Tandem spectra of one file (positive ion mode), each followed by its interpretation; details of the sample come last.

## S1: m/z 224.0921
strong (>30%): 179.0339 [C9H7O4+ (C2H7N lost)] 224.0928 [C11H14NO4+ (precursor)]
medium (5-30%): 188.1070 192.0479 206.0813 [C11H12NO3+ (H2O lost)] 206.1174
weak (<5%): 150.0372 160.1123 195.0289 209.0904
Result: Composition C11H14NO4+; not identified further. Estimated probability 1.00. RT 1.6 min.

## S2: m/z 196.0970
strong (>30%): 151.0391 [C8H7O3+ (C2H7N lost)] 151.0754 [C9H11O2+ (CH3NO lost)] 178.0864 [C10H12NO2+ (H2O lost)]
medium (5-30%): 133.0284 [C8H5O2+ (C2H9NO lost)] 196.0968 [C10H14NO3+ (precursor)]
weak (<5%): 86.0601 89.0598 90.0629 133.0647 150.0915
Result: Composition C10H14NO3+; not identified further. Estimated probability 0.99. RT 1.7 min.

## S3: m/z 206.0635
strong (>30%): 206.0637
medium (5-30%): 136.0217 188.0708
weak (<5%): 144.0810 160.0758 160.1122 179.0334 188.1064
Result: Not annotated. RT 1.7 min.

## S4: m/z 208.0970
strong (>30%): 163.0390 [C9H7O3+ (C2H7N lost)] 190.0861 [C11H12NO2+ (H2O lost)] 208.0968 [C11H14NO3+ (precursor)]
medium (5-30%): 84.9598 91.0543 [C7H7+] 162.0912 [C10H12NO+ (CH2O2 lost)] 190.1220 193.0955
weak (<5%): 148.1120 149.0599
Result: Composition C11H14NO3+; not identified further. Estimated probability 0.99. RT 1.9 min.

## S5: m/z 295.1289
strong (>30%): 277.1184 [C14H17N2O4+ (H2O lost)] 295.1297 [C14H19N2O5+ (precursor)]
medium (5-30%): 231.1166 233.1292 [C13H17N2O2+ (CH2O3 lost)] 249.1229 [C13H17N2O3+ (CH2O2 lost)] 251.1391 [C13H19N2O3+ (CO2 lost)] 259.1068 [C14H15N2O3+ (2 H2O lost)] 277.1548 278.1001
weak (<5%): 150.0912 [C9H12NO+]
Result: Composition C14H19N2O5+; not identified further. Estimated probability 1.00. RT 2.3 min.

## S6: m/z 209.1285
strong (>30%): 75.0443 [C3H7O2+] 191.1178 [C11H15N2O+ (H2O lost)] 209.1288 [C11H17N2O2+ (precursor)]
medium (5-30%): 110.0601 [C6H8NO+ (C5H9NO lost)] 124.0757 [C7H10NO+ (C4H7NO lost)] 133.0859 176.0943
weak (<5%): 91.0390 115.0753 [C6H11O2+ (C5H6N2 lost)] 148.1120
Result: Composition C11H17N2O2+; not identified further. Estimated probability 0.97. RT 2.4 min.

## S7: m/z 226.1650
strong (>30%): 89.0597 [C4H9O2+] 133.0858 [C6H13O3+ (C3H11NO2 lost)] 209.1383 [C9H21O5+ (NH3 lost)]
medium (5-30%): 103.0753 [C5H11O2+] 107.0702 [C4H11O3+] 147.1015 [C7H15O3+ (C2H9NO2 lost)] 166.1224 208.0603 208.0959 208.1314
Result: Ion C9H24NO5+, likely [M+NH4]+ of C9H20O5; structure open. Estimated probability 0.98. RT 2.6 min.

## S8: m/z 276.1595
strong (>30%): 276.1597 [C16H22NO3+ (precursor)]
medium (5-30%): 258.1487 [C16H20NO2+ (H2O lost)]
weak (<5%): 113.0599 [C6H9O2+] 171.0803 [C12H11O+] 195.1024 [C11H15O3+ (C5H7N lost)] 223.0960 230.1169 [C14H16NO2+ (C2H6O lost)] 230.1543 [C15H20NO+ (CH2O2 lost)] 241.1064 258.1138
Result: Composition C16H22NO3+; not identified further. Estimated probability 0.99. RT 2.7 min.

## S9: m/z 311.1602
strong (>30%): 179.1178 [C10H15N2O+] 311.1605 [C15H23N2O5+ (precursor)]
medium (5-30%): 124.0757 [C7H10NO+] 138.0548 [C7H8NO2+] 182.0900 249.1597 [C14H21N2O2+ (CH2O3 lost)] 275.1389 [C15H19N2O3+ (2 H2O lost)] 293.1126 293.1495 [C15H21N2O4+ (H2O lost)]
weak (<5%): 294.0978
Result: Tentative composition C15H23N2O5+. Estimated probability 0.65. RT 2.7 min.

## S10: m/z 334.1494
strong (>30%): 83.0493 [C5H7O+] 86.0601 111.0441 [C6H7O2+] 125.0597 [C7H9O2+] 128.0706 142.0863 184.0969 [C9H14NO3+] 202.1071 [C9H16NO4+]
medium (5-30%): 110.0602 152.0705 [C8H10NO2+]
Result: Composition C14H24NO8+; not identified further. Estimated probability 0.91. RT 2.7 min.

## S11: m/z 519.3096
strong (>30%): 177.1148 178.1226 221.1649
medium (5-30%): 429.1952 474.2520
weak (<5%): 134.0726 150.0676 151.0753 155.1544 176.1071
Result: Unknown. RT 2.9 min.

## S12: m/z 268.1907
strong (>30%): 101.0597 [C5H9O2+] 268.1908 [C15H26NO3+ (precursor)]
medium (5-30%): 145.0858 [C7H13O3+] 233.1380 250.1062 250.1803 [C15H24NO2+ (H2O lost)]
weak (<5%): 89.0597 133.0858 224.1644 [C13H22NO2+ (C2H4O lost)] 251.1390
Result: Composition C15H26NO3+; not identified further. Estimated probability 0.99. RT 2.9 min.

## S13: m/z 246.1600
strong (>30%): 144.0807 [C10H10N+] 187.0865 [C11H11N2O+ (C3H9N lost)]
medium (5-30%): 145.0759 [C9H9N2+] 170.0599 228.0652
weak (<5%): 156.0807 159.0918 193.0859 211.0958 228.1380
Result: Composition C14H20N3O+; not identified further. Estimated probability 0.98. RT 2.9 min.

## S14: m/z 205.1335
strong (>30%): 205.1335 [C12H17N2O+ (precursor)]
medium (5-30%): 187.1229 [C12H15N2+ (H2O lost)]
weak (<5%): 99.0442 131.0853 [C10H11+ (C2H6N2O lost)] 150.0786 159.0801 [C11H11O+ (CH6N2 lost)] 159.1161 172.0996 [C11H12N2+•] 185.1066 187.0869
Result: Composition C12H17N2O+; not identified further. Estimated probability 0.99. RT 2.9 min.

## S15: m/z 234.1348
strong (>30%): 136.0617 [C5H6N5+ (C6H10O lost)]
medium (5-30%): 234.1329 [C11H16N5O+ (precursor)]
weak (<5%): 88.0756
Result: Ion C11H16N5O+, likely [M+H]+ of C11H15N5O; structure open. Class: Imidazopyrimidines. Estimated probability 0.90. RT 3.0 min.
Ranked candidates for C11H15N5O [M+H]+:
- 0.28 [(1R,3S)-3-(6-aminopurin-9-yl)cyclopentyl]methanol, Nc1ncnc2c1ncn2C1CCC(CO)C1
- 0.72 not listed

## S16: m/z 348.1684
strong (>30%): 117.0909 [C6H13O2+] 139.0059 [C3H7O4S+] 197.0477
medium (5-30%): 120.9953 [C3H5O3S+] 157.0165 [C3H9O5S+] 175.1328 [C9H19O3+] 215.0580 [C6H15O6S+] 255.0894 [C9H19O6S+ (C3H11NO2 lost)] 331.1418 [C12H27O8S+ (NH3 lost)]
weak (<5%): 313.1292
Result: Ion C12H30NO8S+, likely [M+NH4]+ of C12H26O8S; structure open. Estimated probability 0.94. RT 3.0 min.
Ranked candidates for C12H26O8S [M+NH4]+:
- 0.05 CC(O)COC(C)COC(C)COCC(O)CS(=O)(=O)O (in silico)
- 0.05 CC(CO)OCC(C)OCC(C)OCC(O)CS(=O)(=O)O (in silico)
- 0.90 not listed

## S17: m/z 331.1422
strong (>30%): 139.0059 [C3H7O4S+]
medium (5-30%): 117.0910 [C6H13O2+] 120.9954 [C3H5O3S+] 130.1590 157.0166 [C3H9O5S+] 197.0477 [C6H13O5S+]
weak (<5%): 131.1625 179.0372 180.0329 296.1215
Result: Ion C12H27O8S+, likely [M+H]+ of C12H26O8S; structure open. Estimated probability 0.92. RT 3.1 min.
Ranked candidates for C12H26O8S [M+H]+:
- 0.06 CC(O)COC(C)COC(C)COCC(O)CS(=O)(=O)O (in silico)
- 0.06 CC(CO)OCC(C)OCC(C)OCC(O)CS(=O)(=O)O (in silico)
- 0.88 not listed

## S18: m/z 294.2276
strong (>30%): 102.0913 [C5H12NO+] 294.2291 [C14H32NO5+ (precursor)]
medium (5-30%): 84.0809 [C5H10N+] 276.2174 [C14H30NO4+ (H2O lost)]
weak (<5%): 117.0910 120.1018 [C5H14NO2+] 160.1332 [C8H18NO2+] 178.1441 276.0889 276.1249
Result: Ion C14H32NO5+, likely [M+H]+ of C14H31NO5; structure open. Estimated probability 0.94. RT 3.1 min.

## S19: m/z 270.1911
strong (>30%): 89.0597 [C4H9O2+] 133.0858 [C6H13O3+] 253.1645 [C11H25O6+ (NH3 lost)]
medium (5-30%): 103.0753 [C5H11O2+] 147.1014 [C7H15O3+] 151.0964 [C6H15O4+] 177.1120 [C8H17O4+ (C3H11NO2 lost)]
weak (<5%): 87.0441 107.0703 191.1275 [C9H19O4+ (C2H9NO2 lost)]
Result: Ion C11H28NO6+, likely [M+NH4]+ of C11H24O6; structure open. Class: Organooxygen compounds. Estimated probability 0.98. RT 3.1 min.
Ranked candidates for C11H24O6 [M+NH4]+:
- 0.10 CC(CO)OCCOCCOCCOCCO (in silico)
- 0.10 CC(O)COCCOCCOCCOCCO
- 0.07 2,5,8,11,14-Pentaoxahexadecan-16-ol, COCCOCCOCCOCCOCCO
- 0.73 not listed

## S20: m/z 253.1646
strong (>30%): 89.0597 [C4H9O2+] 133.0858 [C6H13O3+]
medium (5-30%): 87.0442 [C4H7O2+] 235.1089 235.1441
weak (<5%): 103.0754 [C5H11O2+] 151.0965 189.0901 217.1355 236.0922
Result: Ion C11H25O6+, likely [M+H]+ of C11H24O6; structure open. Class: Organooxygen compounds. Estimated probability 0.97. RT 3.1 min.

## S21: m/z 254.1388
strong (>30%): 179.0702 [C10H11O3+ (C3H9NO lost)] 209.0808 [C11H13O4+ (C2H7N lost)] 254.1388 [C13H20NO4+ (precursor)]
weak (<5%): 177.0546 195.0648 236.1277
Result: Composition C13H20NO4+; not identified further. Estimated probability 0.97. RT 3.2 min.

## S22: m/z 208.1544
strong (>30%): 115.0753 [C6H11O2+ (C3H11NO2 lost)]
medium (5-30%): 97.0648 [C6H9O+] 117.0909 [C6H13O2+ (C3H9NO2 lost)] 191.1277 [C9H19O4+ (NH3 lost)]
weak (<5%): 75.0443 87.0805 173.1172 190.0860 190.1224
Result: Ion C9H22NO4+, likely [M+NH4]+ of C9H18O4; structure open. Estimated probability 0.98. RT 3.2 min.

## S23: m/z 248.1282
strong (>30%): 248.1284 [C14H18NO3+ (precursor)]
medium (5-30%): 149.9611 202.1228 [C13H16NO+ (CH2O2 lost)] 230.1177 [C14H16NO2+ (H2O lost)]
weak (<5%): 100.0757 [C5H10NO+] 153.0906 [C9H13O2+ (C5H5NO lost)] 167.9715 188.1070 [C12H14NO+ (C2H4O2 lost)] 213.1127 230.1524
Result: Composition C14H18NO3+; not identified further. Estimated probability 1.00. RT 3.3 min.

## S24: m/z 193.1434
strong (>30%): 117.0910 [C6H13O2+ (C3H8O2 lost)]
medium (5-30%): 83.0857 [C6H11+] 99.0805 [C6H11O+ (C3H10O3 lost)] 119.0493 120.0525 135.0917 149.1072 175.0772 176.0707 193.1411 [C9H21O4+ (precursor)]
Result: Ion C9H21O4+, likely [M+H]+ of C9H20O4; structure open. Class: Organooxygen compounds. Estimated probability 0.93. RT 3.3 min.
Ranked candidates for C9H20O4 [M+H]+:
- 0.06 3-[3-(3-hydroxypropoxy)propoxy]propan-1-ol, OCCCOCCCOCCCO
- 0.06 1-[2-(2-hydroxypropoxy)propoxy]propan-2-ol, CC(O)COCC(C)OCC(C)O
- 0.04 2-[2-(2-hydroxypropoxy)propoxy]propan-1-ol, CC(O)COC(C)COC(C)CO
- 0.04 2-[1-(2-hydroxypropoxy)propan-2-yloxy]propan-1-ol, CC(O)COCC(C)OC(C)CO
- 0.80 not listed

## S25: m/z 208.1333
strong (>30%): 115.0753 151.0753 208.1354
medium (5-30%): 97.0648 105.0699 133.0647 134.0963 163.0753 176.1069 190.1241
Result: Unknown. RT 3.3 min.

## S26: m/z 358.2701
strong (>30%): 87.0441 [C4H7O2+] 89.0597 103.0390 [C4H7O3+] 133.0858 358.2701 [C18H36N3O4+ (precursor)]
medium (5-30%): 100.1120 [C6H14N+] 114.0913 [C6H12NO+] 131.0702 [C6H11O3+] 323.1121 341.1808
Result: Ion C18H36N3O4+, likely [M+H]+ of C18H35N3O4; structure open. Estimated probability 0.95. RT 3.4 min.
Ranked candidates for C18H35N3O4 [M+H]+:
- 0.50 6-[6-(6-aminohexanoylamino)hexanoylamino]hexanoic acid, NCCCCCC(=O)NCCCCCC(=O)NCCCCCC(=O)O
- 0.50 not listed

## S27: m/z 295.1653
strong (>30%): 277.1547 [C15H21N2O3+ (H2O lost)] 295.1659 [C15H23N2O4+ (precursor)]
medium (5-30%): 245.1284 [C14H17N2O2+ (CH6O2 lost)] 259.1144 263.1393 [C14H19N2O3+ (CH4O lost)] 277.1191
weak (<5%): 124.0757 [C7H10NO+] 189.0896 231.0988 278.1027
Result: Composition C15H23N2O4+; not identified further. Estimated probability 0.98. RT 3.4 min.

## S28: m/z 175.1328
strong (>30%): 97.0648 [C6H9O+ (C3H10O2 lost)] 115.0753 [C6H11O2+ (C3H8O lost)] 117.0910 [C6H13O2+ (C3H6O lost)]
medium (5-30%): 75.0443 [C3H7O2+] 79.0545 [C6H7+ (C3H12O3 lost)] 81.0701 [C6H9+ (C3H10O3 lost)] 86.0965 87.0804 [C5H11O+ (C4H8O2 lost)] 99.0804 [C6H11O+ (C3H8O2 lost)] 119.0855
Result: Formula C9H18O3 ([M+H]+), rings plus double bonds: 1. No structure assigned. RT 3.4 min.

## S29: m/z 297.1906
strong (>30%): 89.0598 [C4H9O2+] 133.0859 [C6H13O3+]
medium (5-30%): 87.0441 [C4H7O2+] 177.1124 [C8H17O4+] 239.1491 [C10H23O6+ (C3H6O lost)] 279.1312
weak (<5%): 89.0057 107.0161 181.0530 280.1185
Result: Ion C13H29O7+, likely [M+H]+ of C13H28O7; structure open. Class: Organooxygen compounds. Estimated probability 0.99. RT 3.4 min.

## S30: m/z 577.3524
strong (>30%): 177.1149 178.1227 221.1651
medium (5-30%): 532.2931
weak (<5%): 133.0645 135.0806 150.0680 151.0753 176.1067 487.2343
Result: Unassigned. RT 3.6 min.

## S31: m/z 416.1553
strong (>30%): 89.0598 [C4H9O2+] 133.0859 [C6H13O3+] 177.1131 363.1071 [C18H19O8+ (2 H2O + NH3 lost)] 371.2274 381.1178 [C18H21O9+ (H2O + NH3 lost)]
medium (5-30%): 317.1015 [C17H17O6+ (CH9NO4 lost)] 335.1122 [C17H19O7+ (CH7NO3 lost)] 353.1235 [C17H21O8+ (CH5NO2 lost)] 363.1450
Result: Ion C18H26NO10+, likely [M+NH4]+ of C18H22O10; structure open. Estimated probability 0.98. RT 3.6 min.

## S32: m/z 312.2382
strong (>30%): 117.0910 [C6H13O2+] 133.0859 [C6H13O3+] 267.1803 [C12H27O6+ (C2H7N lost)]
medium (5-30%): 75.0443 [C3H7O2+] 89.0598 [C4H9O2+] 115.0754 [C6H11O2+] 151.0966 [C6H15O4+] 175.1329 191.1277 294.1339
Result: Ion C14H34NO6+, likely [M+NH4]+ of C14H30O6; structure open. Estimated probability 0.93. RT 3.6 min.

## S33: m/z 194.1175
strong (>30%): 101.0598 [C5H9O2+ (C6H7N lost)] 194.1176 [C11H16NO2+ (precursor)]
medium (5-30%): 105.0700 [C8H9+ (C3H7NO2 lost)] 133.0648 [C9H9O+ (C2H7NO lost)] 135.0441 [C8H7O2+ (C3H9N lost)] 150.0915 [C9H12NO+ (C2H4O lost)] 151.0754 [C9H11O2+ (C2H5N lost)] 153.0672 166.1227 [C10H16NO+ (CO lost)] 176.1067 [C11H14NO+ (H2O lost)]
Result: Tentative composition C11H16NO2+. Estimated probability 0.84. RT 3.7 min.

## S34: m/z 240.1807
strong (>30%): 103.0754 [C5H11O2+ (*CCOCCOC)]
medium (5-30%): 147.1015 [C7H15O3+ (*CCOCCOCCOC)] 222.1116 223.1543 [C10H23O5+ (NH3 lost)]
weak (<5%): 89.0598 133.0862 180.1747 181.0855 208.0613 222.1464
Result: Best structure, with high confidence: Tetraglyme, COCCOCCOCCOCCOC (C10H22O5, [M+NH4]+). Class: Organooxygen compounds. Estimated probability 0.95. RT 3.8 min.
Ranked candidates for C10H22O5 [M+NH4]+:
- 0.95 Tetraglyme, COCCOCCOCCOCCOC
- 0.05 not listed

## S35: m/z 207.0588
strong (>30%): 190.0321 [C10H8NOS+ (NH3 lost)]
medium (5-30%): 137.0056 [C7H5OS+ (C3H6N2 lost)] 162.0373 [C9H8NS+ (CH3NO lost)]
weak (<5%): 109.0106 131.0702 135.0263 162.0672 163.0213 163.0865 172.0215
Result: Composition C10H11N2OS+; not identified further. Estimated probability 1.00. RT 3.8 min.

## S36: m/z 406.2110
strong (>30%): 117.0910 [C6H13O2+] 139.0060 [C3H7O4S+] 197.0478 [C6H13O5S+]
medium (5-30%): 120.9954 [C3H5O3S+] 157.0166 [C3H9O5S+] 175.1329 [C9H19O3+] 255.0898 273.1002 [C9H21O7S+] 389.1842 [C15H33O9S+ (NH3 lost)]
weak (<5%): 215.0585 [C6H15O6S+]
Result: Ion C15H36NO9S+, likely [M+NH4]+ of C15H32O9S; structure open. Estimated probability 0.96. RT 3.8 min.
Ranked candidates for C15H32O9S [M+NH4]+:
- 0.06 CC(CO)OCC(C)OCC(C)OCC(C)OCC(O)CS(=O)(=O)O (in silico)
- 0.04 CC(O)COC(C)COC(C)COC(C)COCC(O)CS(=O)(=O)O (in silico)
- 0.90 not listed

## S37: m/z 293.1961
strong (>30%): 83.0493 [C5H7O+]
medium (5-30%): 85.0649 [C5H9O+] 87.0442 [C4H7O2+] 127.0754 [C7H11O2+] 129.0910 [C7H13O2+] 141.0910 [C8H13O2+]
weak (<5%): 81.0701 101.0598 [C5H9O2+] 114.0913 159.1017
Result: Ion C14H29O6+, likely [M+H]+ of C14H28O6; structure open. Estimated probability 0.90. RT 3.9 min.

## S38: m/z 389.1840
strong (>30%): 139.0060 [C3H7O4S+]
medium (5-30%): 117.0911 [C6H13O2+] 120.9954 [C3H5O3S+] 157.0167 [C3H9O5S+] 197.0479 [C6H13O5S+] 354.1258
weak (<5%): 179.0373 255.0914 336.1154 371.1560
Result: Ion C15H33O9S+, likely [M+H]+ of C15H32O9S; structure open. Estimated probability 0.92. RT 4.0 min.

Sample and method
Source given for the study: environmental samples
Mass spectrometer: Q Exactive
Preparation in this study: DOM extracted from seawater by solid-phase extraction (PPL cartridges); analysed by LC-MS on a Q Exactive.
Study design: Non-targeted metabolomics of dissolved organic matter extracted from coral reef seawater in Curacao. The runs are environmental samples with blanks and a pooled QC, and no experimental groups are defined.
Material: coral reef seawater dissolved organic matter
Setting: coral reef
Extract: solid-phase extraction (PPL)
Method: Q Exactive LC-MS
Study: DOM - Curacao Coral Reef
